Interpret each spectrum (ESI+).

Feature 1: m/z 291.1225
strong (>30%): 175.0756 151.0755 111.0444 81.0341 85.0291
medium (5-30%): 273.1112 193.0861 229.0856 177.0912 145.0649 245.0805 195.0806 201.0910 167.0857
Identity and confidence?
No confident match or formula. CE 27.5.

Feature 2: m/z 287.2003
strong (>30%): 287.2001 [C19H27O2+ (precursor)] 269.1899 [C19H25O+ (H2O lost)] 153.0183
medium (5-30%): 173.1326 [C13H17+] 105.0703 [C8H9+] 107.0859 [C8H11+] 145.1012 [C11H13+] 119.0856 [C9H11+] 131.0856 [C10H11+] 171.1168 [C13H15+] 93.0704 [C7H9+] 157.1011 [C12H13+] 121.1014 [C9H13+] 159.1168 [C12H15+]
What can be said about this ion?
Ion formula C19H27O2+; adduct and structure open. (p = 0.99). CE 27.5.

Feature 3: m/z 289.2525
strong (>30%): 81.0705 [C6H9+] 289.2524 [C20H33O+ (precursor)] 95.0860 [C7H11+] 123.1170 [C9H15+] 69.0707 [C5H9+] 107.0859 [C8H11+] 121.1014 [C9H13+] 93.0704 [C7H9+] 109.1016 [C8H13+] 105.0703 [C8H9+] 135.1169 [C10H15+] 119.0859 [C9H11+]
medium (5-30%): 245.2261 [C18H29+ (C2H4O lost)] 67.0550 [C5H7+]
Identity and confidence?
Ion formula C20H33O+; adduct and structure open. (p = 1.00). CE 27.5.

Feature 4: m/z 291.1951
strong (>30%): 291.1954 [C18H27O3+ (precursor)] 273.1849 [C18H25O2+ (H2O lost)] 81.0705 [C6H9+] 119.0858 [C9H11+] 79.0549 [C6H7+] 91.0548 [C7H7+] 55.0551 [C4H7+] 147.0803 [C10H11O+] 67.0550 [C5H7+] 117.0701 [C9H9+] 93.0705 [C7H9+] 105.0704 [C8H9+] 145.1011 [C11H13+] 131.0855 [C10H11+]
What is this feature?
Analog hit: FA 18:4;O | [M+H]+ | delta -2.0157 | -H2. Ion C18H27O3+, neutral C18H26O3. Probably two fewer hydrogens (one more ring or double bond); the site is not known. The formula is firmer than the structure. CE 27.5.

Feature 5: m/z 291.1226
strong (>30%): 215.0703 [C13H11O3+ (C3H8O2 lost)] 97.0653 [C6H9O+] 173.0235 163.0391 [C9H7O3+] 69.0707 [C5H9+] 161.0234 [C9H5O3+]
medium (5-30%): 81.0706 [C6H9+] 79.0549 [C6H7+] 95.0860 [C7H11+] 135.0440 [C8H7O2+] 109.1016 [C8H13+] 159.0441 [C10H7O2+] 241.0857 [C15H13O3+ (CH6O2 lost)] 67.0550 [C5H7+]
What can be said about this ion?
Ion formula C16H19O5+; adduct and structure open. (p = 0.97). CE 27.5.

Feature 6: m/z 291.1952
strong (>30%): 81.0705 [C6H9+] 291.1953 [C18H27O3+ (precursor)] 91.0547 [C7H7+] 79.0549 [C6H7+] 105.0702 [C8H9+] 145.1011 [C11H13+] 131.0856 [C10H11+] 273.1846 [C18H25O2+ (H2O lost)] 93.0703 [C7H9+] 119.0858 [C9H11+] 55.0551 [C4H7+] 117.0701 [C9H9+] 67.0549 [C5H7+] 95.0861 [C7H11+]
Best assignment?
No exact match. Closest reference: FA 18:3;O2 ([M+H-H2O]+ 293.2111), shifted by -2.0157 (-H2). Ion formula C18H27O3+. The formula is firmer than the structure. CE 27.5.

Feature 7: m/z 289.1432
strong (>30%): 91.0548 [C7H7+] 105.0703 [C8H9+] 289.1438 [C17H21O4+ (precursor)] 87.0446 [C4H7O2+] 211.1117 [C15H15O+ (C2H6O3 lost)] 117.0701 [C9H9+] 201.1273 [C14H17O+ (C3H4O3 lost)] 141.0700 [C11H9+] 229.1220 [C15H17O2+ (C2H4O2 lost)] 183.1170 [C14H15+] 131.0856 [C10H11+] 109.0652 [C7H9O+] 149.0596 [C9H9O2+] 55.0187 [C3H3O+]
Which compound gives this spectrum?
Ion formula C17H21O4+; adduct and structure open. (p = 0.99). CE 27.5.

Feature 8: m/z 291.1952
strong (>30%): 291.1953 [C18H27O3+ (precursor)] 81.0705 [C6H9+] 79.0549 [C6H7+] 119.0858 [C9H11+] 273.1849 [C18H25O2+ (H2O lost)] 91.0548 [C7H7+]
medium (5-30%): 105.0703 [C8H9+] 55.0551 [C4H7+] 117.0701 [C9H9+] 121.0651 [C8H9O+] 147.0804 [C10H11O+] 145.1011 [C11H13+] 93.0704 [C7H9+] 67.0551 [C5H7+]
Identity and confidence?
Ion formula C18H27O3+; adduct and structure open. (p = 1.00). CE 27.5.

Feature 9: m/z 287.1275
strong (>30%): 227.1067 [C15H15O2+ (C2H4O2 lost)] 195.0806 [C14H11O+ (C3H8O3 lost)] 255.1016 [C16H15O3+ (CH4O lost)] 167.0855 [C13H11+] 287.1276 [C17H19O4+ (precursor)] 163.0754 [C10H11O2+] 137.0598 [C8H9O2+] 223.0754 [C15H11O2+ (C2H8O2 lost)]
medium (5-30%): 149.0598 [C9H9O2+] 151.0755 [C9H11O2+] 152.0620 [C12H8+•] 135.0806 [C9H11O+] 197.0602 [C13H9O2+ (C4H10O2 lost)] 212.0833 [C14H12O2+•]
Best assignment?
Ion formula C17H19O4+; adduct and structure open. (p = 1.00). CE 27.5.

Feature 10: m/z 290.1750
strong (>30%): 138.0550 [C7H8NO2+]
medium (5-30%): 110.0604 [C6H8NO+] 111.0444 [C6H7O2+] 242.2480 88.0763 [C4H10NO+] 67.0551 [C5H7+] 290.1763 [C17H24NO3+ (precursor)]
weak (<5%): 69.0706 [C5H9+] 93.0704 [C7H9+] 135.1169 81.0704 107.0861 74.0607 79.0549
Which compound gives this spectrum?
Ion formula C17H24NO3+; adduct and structure open. (p = 1.00). CE 27.5.

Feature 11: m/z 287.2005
strong (>30%): 287.2003 [C19H27O2+ (precursor)] 269.1902 [C19H25O+ (H2O lost)] 173.1326 [C13H17+] 153.0184 105.0703 [C8H9+] 107.0860 [C8H11+] 157.1013 [C12H13+]
medium (5-30%): 159.1171 [C12H15+] 119.0859 [C9H11+] 121.1015 [C9H13+] 213.1273 [C15H17O+ (C4H10O lost)] 131.0855 [C10H11+] 95.0496 [C6H7O+] 143.0857 [C11H11+]
Best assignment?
Ion formula C19H27O2+; adduct and structure open. (p = 1.00). CE 27.5.

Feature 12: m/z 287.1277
strong (>30%): 195.0805 [C14H11O+ (C3H8O3 lost)] 227.1067 [C15H15O2+ (C2H4O2 lost)] 167.0857 [C13H11+] 255.1017 [C16H15O3+ (CH4O lost)] 259.0558 137.0598 [C8H9O2+] 287.1276 [C17H19O4+ (precursor)] 163.0755 [C10H11O2+] 149.0598 [C9H9O2+]
medium (5-30%): 223.0756 [C15H11O2+ (C2H8O2 lost)] 152.0619 [C12H8+•] 151.0753 [C9H11O2+] 135.0805 [C9H11O+] 166.0779 [C13H10+•]
What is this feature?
Ion formula C17H19O4+; adduct and structure open. (p = 1.00). CE 27.5.

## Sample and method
Source given for the study: Lonicera japonica
Mass spectrometer: Q Exactive
Data set: Reference metabolome of Lonicera japonica, several tissues, redundant spectra removed
